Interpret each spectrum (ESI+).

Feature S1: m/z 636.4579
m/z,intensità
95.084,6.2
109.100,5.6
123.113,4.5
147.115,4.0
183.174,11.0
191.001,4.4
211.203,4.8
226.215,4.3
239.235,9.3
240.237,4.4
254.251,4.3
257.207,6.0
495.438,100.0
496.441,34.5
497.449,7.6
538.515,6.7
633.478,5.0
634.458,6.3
Fragments are those of a phosphatidylethanolamine. Mass fits PE 28:0, C33H66NO8P, as [M+H]+. tR 748 s.
Annotated peaks: 495.438 C31H59O4+; 239.235 C16H31O+; 226.215 C14H28NO+; 183.174 C12H23O+; 109.100 C8H13+; 95.084 C7H11+

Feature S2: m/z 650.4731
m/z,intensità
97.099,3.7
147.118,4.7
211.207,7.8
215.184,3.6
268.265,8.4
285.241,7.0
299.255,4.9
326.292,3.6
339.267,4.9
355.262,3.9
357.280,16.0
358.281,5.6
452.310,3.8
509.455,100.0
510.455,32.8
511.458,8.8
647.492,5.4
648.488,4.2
PE 29:0, C34H68NO8P, [M+H]+; phosphatidylethanolamine by its class-specific fragments. tR 761 s.
Annotated peaks: 509.455 C32H61O4+; 339.267 C24H35O+; 299.255 C18H35O3+; 285.241 C17H33O3+

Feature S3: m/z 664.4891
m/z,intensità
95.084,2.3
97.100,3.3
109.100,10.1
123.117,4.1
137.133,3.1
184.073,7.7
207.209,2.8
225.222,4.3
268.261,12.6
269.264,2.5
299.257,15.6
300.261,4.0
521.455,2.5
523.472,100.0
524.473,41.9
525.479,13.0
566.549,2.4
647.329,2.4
Ion formula C35H71NO8P+; adduct and structure open. Likely class: Glycerophospholipids. tR 770 s.
Annotated peaks: 523.472 C33H63O4+; 299.257 C18H35O3+; 184.073 C5H15NO4P+; 123.117 C9H15+; 109.100 C8H13+

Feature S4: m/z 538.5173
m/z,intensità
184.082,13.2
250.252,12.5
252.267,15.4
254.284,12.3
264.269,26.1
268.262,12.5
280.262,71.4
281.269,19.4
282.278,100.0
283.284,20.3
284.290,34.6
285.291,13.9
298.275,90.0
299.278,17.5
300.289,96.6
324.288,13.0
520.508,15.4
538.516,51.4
Tentative composition C34H68NO3+. tR 772 s.
Annotated peaks: 538.516 C34H68NO3+ (precursor); 520.508 C34H66NO2+; 324.288 C20H38NO2+; 300.289 C18H38NO2+; 298.275 C18H36NO2+; 282.278 C18H36NO+; 280.262 C18H34NO+; 268.262 C17H34NO+; 264.269 C18H34N+; 254.284 C17H36N+; 252.267 C17H34N+; 250.252 C17H32N+

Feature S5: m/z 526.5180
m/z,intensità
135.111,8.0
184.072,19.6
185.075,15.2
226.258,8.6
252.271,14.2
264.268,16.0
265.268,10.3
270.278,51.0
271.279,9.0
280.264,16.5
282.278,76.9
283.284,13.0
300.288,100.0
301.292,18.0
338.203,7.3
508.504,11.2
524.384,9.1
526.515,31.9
Ion formula C33H68NO3+; adduct and structure open. tR 775 s.
Annotated peaks: 526.515 C33H68NO3+ (precursor); 508.504 C33H66NO2+; 300.288 C18H38NO2+; 282.278 C18H36NO+; 270.278 C17H36NO+; 264.268 C18H34N+

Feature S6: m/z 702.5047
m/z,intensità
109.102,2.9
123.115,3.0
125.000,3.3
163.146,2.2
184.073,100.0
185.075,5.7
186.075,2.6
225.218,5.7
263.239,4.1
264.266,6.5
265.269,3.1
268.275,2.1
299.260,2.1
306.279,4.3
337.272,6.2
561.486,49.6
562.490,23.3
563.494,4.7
Ion formula C38H73NO8P+; adduct and structure open. Likely class: Glycerophospholipids. tR 780 s.
Annotated peaks: 561.486 C36H65O4+; 337.272 C21H37O3+; 306.279 C20H36NO+; 184.073 C5H15NO4P+

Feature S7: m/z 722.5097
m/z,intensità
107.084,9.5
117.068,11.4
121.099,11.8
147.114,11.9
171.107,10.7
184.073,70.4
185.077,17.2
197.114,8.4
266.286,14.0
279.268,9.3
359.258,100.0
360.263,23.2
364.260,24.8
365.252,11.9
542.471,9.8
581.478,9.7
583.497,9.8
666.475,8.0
Ion formula C41H73NO7P+; adduct and structure open. Likely class: Glycerophospholipids. tR 784 s.
Annotated peaks: 542.471 C39H60N+; 364.260 C18H39NO4P+; 359.258 C23H35O3+; 279.268 C19H35O+; 184.073 C5H15NO4P+; 107.084 C8H11+

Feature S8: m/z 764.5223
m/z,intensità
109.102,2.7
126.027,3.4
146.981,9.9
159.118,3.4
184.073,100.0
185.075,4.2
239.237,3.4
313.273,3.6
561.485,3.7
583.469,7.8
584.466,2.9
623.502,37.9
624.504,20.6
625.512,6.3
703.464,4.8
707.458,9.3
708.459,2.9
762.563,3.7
Ion formula C43H75NO8P+; adduct and structure open. Likely class: Glycerophospholipids. tR 785 s.
Annotated peaks: 707.458 C40H68O8P+; 703.464 C41H68O7P+; 623.502 C41H67O4+; 184.073 C5H15NO4P+

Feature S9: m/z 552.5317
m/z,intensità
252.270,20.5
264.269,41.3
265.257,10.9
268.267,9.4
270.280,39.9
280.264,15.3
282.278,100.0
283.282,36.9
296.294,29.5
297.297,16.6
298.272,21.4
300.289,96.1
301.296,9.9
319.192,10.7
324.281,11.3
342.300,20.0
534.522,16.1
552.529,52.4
Cer 18:1;O2/17:0, C35H69NO3, [M+H]+; ceramide by its class-specific fragments. tR 789 s.
Annotated peaks: 552.529 C35H70NO3+ (precursor); 534.522 C35H68NO2+; 342.300 C20H40NO3+; 300.289 C18H38NO2+; 298.272 C18H36NO2+; 296.294 C19H38NO+; 282.278 C18H36NO+; 280.264 C18H34NO+; 270.280 C17H36NO+

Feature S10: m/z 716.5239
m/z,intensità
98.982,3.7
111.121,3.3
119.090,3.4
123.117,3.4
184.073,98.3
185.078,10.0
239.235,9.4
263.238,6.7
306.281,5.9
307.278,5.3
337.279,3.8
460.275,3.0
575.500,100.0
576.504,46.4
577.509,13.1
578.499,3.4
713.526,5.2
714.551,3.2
Ion formula C39H75NO8P+; adduct and structure open. Likely class: Glycerophospholipids. tR 791 s.
Annotated peaks: 575.500 C37H67O4+; 239.235 C16H31O+; 184.073 C5H15NO4P+

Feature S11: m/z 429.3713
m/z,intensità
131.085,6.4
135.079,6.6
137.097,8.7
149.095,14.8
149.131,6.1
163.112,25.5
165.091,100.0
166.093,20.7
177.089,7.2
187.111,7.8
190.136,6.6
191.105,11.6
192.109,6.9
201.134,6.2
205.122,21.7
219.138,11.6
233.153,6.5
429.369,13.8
Ion formula C29H49O2+; adduct and structure open. Likely class: Prenol lipids. tR 796 s.
Annotated peaks: 429.369 C29H49O2+ (precursor); 233.153 C15H21O2+; 219.138 C14H19O2+; 205.122 C13H17O2+; 191.105 C12H15O2+; 187.111 C13H15O+; 165.091 C10H13O2+; 163.112 C11H15O+; 149.095 C10H13O+; 131.085 C10H11+
Possible structures for C29H48O2 [M+H]+ (probability): Cc1c(C)c2c(c(C)c1O)CCC(C)(C=CCC(C)CCCC(C)CCCC(C)C)O2, p=0.30; C=C(C)C(CCC(C)CCCC(C)C)CCC1(C)CCc2c(C)c(O)c(C)c(C)c2O1, p=0.05; CC(=CCC1=C(C)C(=O)C(C)=C(C)C1=O)CCCC(C)CCCC(C)CCCC(C)C, p=0.04; not listed, p=0.61

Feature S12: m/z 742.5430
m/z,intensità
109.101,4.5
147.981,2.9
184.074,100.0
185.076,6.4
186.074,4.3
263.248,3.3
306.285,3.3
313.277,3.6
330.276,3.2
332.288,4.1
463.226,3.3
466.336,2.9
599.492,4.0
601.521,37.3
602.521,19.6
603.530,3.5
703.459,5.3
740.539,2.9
Ion formula C41H77NO8P+; adduct and structure open. Likely class: Glycerophospholipids. tR 802 s.
Annotated peaks: 602.521 C35H73NO4P+; 184.074 C5H15NO4P+; 109.101 C8H13+

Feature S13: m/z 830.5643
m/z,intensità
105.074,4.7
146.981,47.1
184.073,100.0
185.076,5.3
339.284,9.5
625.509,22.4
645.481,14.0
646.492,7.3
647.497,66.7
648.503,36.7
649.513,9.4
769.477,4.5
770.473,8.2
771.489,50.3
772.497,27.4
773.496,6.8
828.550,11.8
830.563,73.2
Ion formula C46H82NNaO8P+; adduct and structure open. Likely class: Glycerophospholipids. tR 805 s.
Annotated peaks: 830.563 C46H82NNaO8P+ (precursor); 772.497 C43H74NaO8P+•; 771.489 C43H73NaO8P+; 648.503 C37H72NNaO4P+; 339.284 C19H40NaO3+; 146.981 C2H5NaO4P+

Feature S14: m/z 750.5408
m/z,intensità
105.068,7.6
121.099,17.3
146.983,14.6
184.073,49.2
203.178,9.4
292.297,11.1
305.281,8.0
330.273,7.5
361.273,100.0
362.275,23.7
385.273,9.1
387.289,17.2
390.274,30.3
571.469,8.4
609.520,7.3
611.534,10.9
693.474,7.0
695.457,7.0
Ion formula C43H77NO7P+; adduct and structure open. Likely class: Glycerophospholipids. tR 806 s.
Annotated peaks: 611.534 C41H71O3+; 571.469 C37H63O4+; 390.274 C20H41NO4P+; 387.289 C25H39O3+; 385.273 C25H37O3+; 361.273 C23H37O3+; 305.281 C21H37O+; 203.178 C15H23+; 184.073 C5H15NO4P+; 146.983 C4H4O4P+

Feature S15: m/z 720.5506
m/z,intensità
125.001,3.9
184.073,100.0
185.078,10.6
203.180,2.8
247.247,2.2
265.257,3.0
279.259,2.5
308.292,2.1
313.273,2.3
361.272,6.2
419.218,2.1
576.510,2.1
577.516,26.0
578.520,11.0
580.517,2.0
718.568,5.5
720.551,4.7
phosphatidylcholine; PC 31:0; C39H78NO8P; [M+H]+. tR 810 s.
Annotated peaks: 720.551 C39H79NO8P+ (precursor); 577.516 C37H69O4+; 361.272 C23H37O3+; 184.073 C5H15NO4P+

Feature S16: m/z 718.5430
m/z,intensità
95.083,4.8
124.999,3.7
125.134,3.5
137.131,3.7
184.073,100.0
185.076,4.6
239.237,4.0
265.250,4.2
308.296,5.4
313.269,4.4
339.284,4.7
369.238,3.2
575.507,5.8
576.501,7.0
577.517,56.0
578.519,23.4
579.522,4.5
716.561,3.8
Ion formula C39H77NO8P+; adduct and structure open. Likely class: Glycerophospholipids. tR 813 s.
Annotated peaks: 577.517 C37H69O4+; 239.237 C16H31O+; 184.073 C5H15NO4P+

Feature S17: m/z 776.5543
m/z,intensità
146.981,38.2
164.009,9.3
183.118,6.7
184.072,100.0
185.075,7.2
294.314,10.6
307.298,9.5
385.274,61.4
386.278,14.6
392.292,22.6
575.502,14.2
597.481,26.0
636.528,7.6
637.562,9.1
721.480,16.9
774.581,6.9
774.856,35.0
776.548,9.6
Ion formula C45H79NO7P+; adduct and structure open. Likely class: Glycerophospholipids. tR 820 s.
Annotated peaks: 776.548 C45H79NO7P+ (precursor); 575.502 C37H67O4+; 385.274 C25H37O3+; 307.298 C21H39O+; 294.314 C20H40N+; 184.072 C5H15NO4P+

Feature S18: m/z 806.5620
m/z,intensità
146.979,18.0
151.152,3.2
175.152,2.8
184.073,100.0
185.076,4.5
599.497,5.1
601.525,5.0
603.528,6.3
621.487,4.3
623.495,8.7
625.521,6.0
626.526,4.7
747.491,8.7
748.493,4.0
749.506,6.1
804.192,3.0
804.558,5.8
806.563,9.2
Ion C46H81NO8P+, likely [M+H]+ of C46H80NO8P; structure open. Likely class: Glycerophospholipids. tR 835 s.
Annotated peaks: 806.563 C46H81NO8P+ (precursor); 749.506 C43H74O8P+; 747.491 C43H72O8P+; 621.487 C41H65O4+; 184.073 C5H15NO4P+

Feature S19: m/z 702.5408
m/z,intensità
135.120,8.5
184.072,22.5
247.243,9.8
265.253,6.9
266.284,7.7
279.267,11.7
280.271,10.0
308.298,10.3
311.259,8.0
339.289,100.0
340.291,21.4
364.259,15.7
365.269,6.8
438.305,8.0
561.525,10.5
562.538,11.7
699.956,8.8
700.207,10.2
Ion formula C39H77NO7P+; adduct and structure open. Likely class: Glycerophospholipids. tR 837 s.
Annotated peaks: 561.525 C37H69O3+; 365.269 C22H37O4+; 364.259 C18H39NO4P+; 339.289 C21H39O3+; 279.267 C19H35O+; 266.284 C18H36N+; 265.253 C18H33O+; 184.072 C5H15NO4P+

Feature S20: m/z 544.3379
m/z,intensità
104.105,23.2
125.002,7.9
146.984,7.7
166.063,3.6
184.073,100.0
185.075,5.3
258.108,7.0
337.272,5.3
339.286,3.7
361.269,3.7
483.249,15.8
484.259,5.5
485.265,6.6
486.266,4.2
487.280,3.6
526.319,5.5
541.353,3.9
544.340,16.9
Ion formula C26H52NNaO7P+; adduct and structure open. Likely class: Glycerophospholipids. This ion alone may not settle the call. tR 980 s.
Annotated peaks: 544.340 C26H52NNaO7P+ (precursor); 485.265 C23H43NaO7P+; 337.272 C21H37O3+; 146.984 C4H4O4P+

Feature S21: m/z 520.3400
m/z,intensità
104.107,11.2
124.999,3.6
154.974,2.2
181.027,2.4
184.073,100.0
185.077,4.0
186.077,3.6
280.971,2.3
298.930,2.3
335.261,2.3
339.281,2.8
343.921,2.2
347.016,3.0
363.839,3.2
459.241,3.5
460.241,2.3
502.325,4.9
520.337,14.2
[M+H]+ of LPC 18:2, C26H50NO7P (rule-based lipid annotation). tR 980 s.
Annotated peaks: 502.325 C26H49NO6P+; 184.073 C5H15NO4P+; 104.107 C5H14NO+

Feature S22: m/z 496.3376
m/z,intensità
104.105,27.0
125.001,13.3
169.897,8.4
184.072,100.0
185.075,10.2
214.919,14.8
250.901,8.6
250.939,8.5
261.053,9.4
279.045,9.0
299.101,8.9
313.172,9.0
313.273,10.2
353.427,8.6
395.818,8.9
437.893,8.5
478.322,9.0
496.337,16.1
Ion formula C24H51NO7P+; adduct and structure open. Likely class: Glycerophospholipids. tR 985 s.
Annotated peaks: 496.337 C24H51NO7P+ (precursor); 313.273 C19H37O3+; 184.072 C5H15NO4P+

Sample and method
Source: Mus musculus
Mass spectrometer: maXis
Preparation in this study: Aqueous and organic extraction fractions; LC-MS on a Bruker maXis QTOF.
Run details: extract: aqueous
Project: Mouse dataset
Keywords: Mouse
